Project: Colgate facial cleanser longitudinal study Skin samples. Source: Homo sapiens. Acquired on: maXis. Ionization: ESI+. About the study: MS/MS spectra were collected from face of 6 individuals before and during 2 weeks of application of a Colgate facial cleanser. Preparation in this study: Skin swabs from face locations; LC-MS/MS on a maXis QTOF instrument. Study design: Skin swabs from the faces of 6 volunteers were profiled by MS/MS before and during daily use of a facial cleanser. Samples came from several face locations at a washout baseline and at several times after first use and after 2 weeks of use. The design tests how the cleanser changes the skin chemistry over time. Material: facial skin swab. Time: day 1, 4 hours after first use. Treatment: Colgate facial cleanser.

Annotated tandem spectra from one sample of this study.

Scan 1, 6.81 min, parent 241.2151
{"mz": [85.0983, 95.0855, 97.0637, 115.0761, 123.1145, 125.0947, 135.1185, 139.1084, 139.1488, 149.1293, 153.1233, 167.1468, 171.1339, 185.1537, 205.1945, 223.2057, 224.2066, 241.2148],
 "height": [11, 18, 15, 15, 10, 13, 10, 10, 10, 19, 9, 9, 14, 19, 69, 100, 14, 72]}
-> Ion C15H29O2+, likely [M+H]+ of C15H28O2; structure open.
Fragment ions: 95.0855 = C7H11+; 97.0637 = C6H9O+; 115.0761 = C6H11O2+; 125.0947 = C8H13O+; 185.1537 = C11H21O2+ (C4H8 lost); 205.1945 = C15H25+ (2 H2O lost); 223.2057 = C15H27O+ (H2O lost); 241.2148 = C15H29O2+ (precursor)

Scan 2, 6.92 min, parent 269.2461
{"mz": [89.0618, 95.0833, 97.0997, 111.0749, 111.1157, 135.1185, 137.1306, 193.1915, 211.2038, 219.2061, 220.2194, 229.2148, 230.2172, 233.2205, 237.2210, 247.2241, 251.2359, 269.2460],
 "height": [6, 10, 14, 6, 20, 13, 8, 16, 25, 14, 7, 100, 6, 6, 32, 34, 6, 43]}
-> The ion is C17H33O2+.
Fragment ions: 97.0997 = C7H13+; 111.1157 = C8H15+; 137.1306 = C10H17+; 211.2038 = C14H27O+ (C3H6O lost); 229.2148 = C14H29O2+ (C3H4 lost); 237.2210 = C16H29O+ (CH4O lost); 251.2359 = C17H31O+ (H2O lost); 269.2460 = C17H33O2+ (precursor)

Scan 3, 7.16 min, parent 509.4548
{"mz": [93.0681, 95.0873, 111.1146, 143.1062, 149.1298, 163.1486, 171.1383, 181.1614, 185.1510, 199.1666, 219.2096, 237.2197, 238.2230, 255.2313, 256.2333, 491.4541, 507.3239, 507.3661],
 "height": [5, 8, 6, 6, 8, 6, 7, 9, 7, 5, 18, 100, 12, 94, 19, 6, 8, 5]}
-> The ion is C32H61O4+.
Fragment ions: 93.0681 = C7H9+; 143.1062 = C8H15O2+; 163.1486 = C12H19+; 171.1383 = C10H19O2+; 199.1666 = C12H23O2+; 219.2096 = C16H27+; 237.2197 = C16H29O+; 255.2313 = C16H31O2+

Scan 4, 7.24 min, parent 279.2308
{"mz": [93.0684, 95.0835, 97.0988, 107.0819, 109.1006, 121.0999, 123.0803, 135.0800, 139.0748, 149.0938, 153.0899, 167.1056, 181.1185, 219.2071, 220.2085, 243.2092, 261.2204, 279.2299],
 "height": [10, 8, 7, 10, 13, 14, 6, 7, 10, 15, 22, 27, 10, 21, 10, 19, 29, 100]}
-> The ion is C18H31O2+. Likely class: Fatty Acyls.
Fragment ions: 93.0684 = C7H9+; 109.1006 = C8H13+; 121.0999 = C9H13+; 123.0803 = C8H11O+; 135.0800 = C9H11O+; 139.0748 = C8H11O2+; 153.0899 = C9H13O2+; 167.1056 = C10H15O2+; 243.2092 = C18H27+ (2 H2O lost); 261.2204 = C18H29O+ (H2O lost); 279.2299 = C18H31O2+ (precursor)

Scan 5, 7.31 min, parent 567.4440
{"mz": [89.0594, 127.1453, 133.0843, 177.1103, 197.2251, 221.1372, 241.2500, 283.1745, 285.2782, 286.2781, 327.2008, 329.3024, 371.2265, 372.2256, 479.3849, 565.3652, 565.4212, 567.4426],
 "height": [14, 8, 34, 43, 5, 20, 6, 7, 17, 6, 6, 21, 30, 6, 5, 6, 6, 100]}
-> Ion C30H63O9+, likely [M+H]+ of C30H62O9; structure open. Likely class: Organooxygen compounds.
Possible structures for C30H62O9 [M+H]+ (probability): CCCCCCCCCCCCCCOCCOCCOCCOCCOCCOCCOCCOCCO 49%; other 51%
Fragment ions: 89.0594 = C4H9O2+; 133.0843 = C6H13O3+; 177.1103 = C8H17O4+; 197.2251 = C14H29+; 221.1372 = C10H21O5+; 241.2500 = C16H33O+; 283.1745 = C12H27O7+; 285.2782 = C18H37O2+; 327.2008 = C14H31O8+; 329.3024 = C20H41O3+; 371.2265 = C16H35O9+; 567.4426 = C30H63O9+ (precursor)

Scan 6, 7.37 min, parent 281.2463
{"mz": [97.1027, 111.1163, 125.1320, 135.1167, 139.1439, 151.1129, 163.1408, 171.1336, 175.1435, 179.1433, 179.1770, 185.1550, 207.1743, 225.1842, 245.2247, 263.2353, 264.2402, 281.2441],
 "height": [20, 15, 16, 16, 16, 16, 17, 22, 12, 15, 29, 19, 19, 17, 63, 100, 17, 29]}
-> The ion is C18H33O2+.
Fragment ions: 111.1163 = C8H15+; 125.1320 = C9H17+; 135.1167 = C10H15+; 179.1433 = C12H19O+; 179.1770 = C13H23+; 207.1743 = C14H23O+ (C4H10O lost); 225.1842 = C14H25O2+ (C4H8 lost); 245.2247 = C18H29+ (2 H2O lost); 263.2353 = C18H31O+ (H2O lost); 281.2441 = C18H33O2+ (precursor)

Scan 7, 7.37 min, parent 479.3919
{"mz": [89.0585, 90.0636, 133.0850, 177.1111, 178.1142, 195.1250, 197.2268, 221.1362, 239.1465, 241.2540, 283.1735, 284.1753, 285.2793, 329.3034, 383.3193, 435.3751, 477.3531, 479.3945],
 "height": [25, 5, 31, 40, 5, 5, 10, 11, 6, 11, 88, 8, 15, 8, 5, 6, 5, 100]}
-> Ion C26H55O7+, likely [M+H]+ of C26H54O7; structure open. Likely class: Organooxygen compounds.
Possible structures for C26H54O7 [M+H]+ (probability): 3,6,9,12,15,18-Hexaoxadotriacontan-1-ol, CCCCCCCCCCCCCCOCCOCCOCCOCCOCCOCCO 47%; other 53%
Fragment ions: 197.2268 = C14H29+; 239.1465 = C10H23O6+; 283.1735 = C12H27O7+; 285.2793 = C18H37O2+; 329.3034 = C20H41O3+; 479.3945 = C26H55O7+ (precursor)

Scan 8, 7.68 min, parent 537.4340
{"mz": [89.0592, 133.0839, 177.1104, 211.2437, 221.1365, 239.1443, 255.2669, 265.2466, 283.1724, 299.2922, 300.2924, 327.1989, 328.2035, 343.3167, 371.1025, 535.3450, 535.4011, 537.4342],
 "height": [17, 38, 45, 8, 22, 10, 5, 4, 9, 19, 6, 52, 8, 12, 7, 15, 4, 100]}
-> Ion C29H61O8+, likely [M+H]+ of C29H60O8; structure open. Likely class: Organooxygen compounds.
Possible structures for C29H60O8 [M+H]+ (probability): CCCCCCCCCCCCCCCOCCOCCOCCOCCOCCOCCOCCO 29%; other 71%
Fragment ions: 255.2669 = C17H35O+; 283.1724 = C12H27O7+; 299.2922 = C19H39O2+; 327.1989 = C14H31O8+; 343.3167 = C21H43O3+; 537.4342 = C29H61O8+ (precursor)
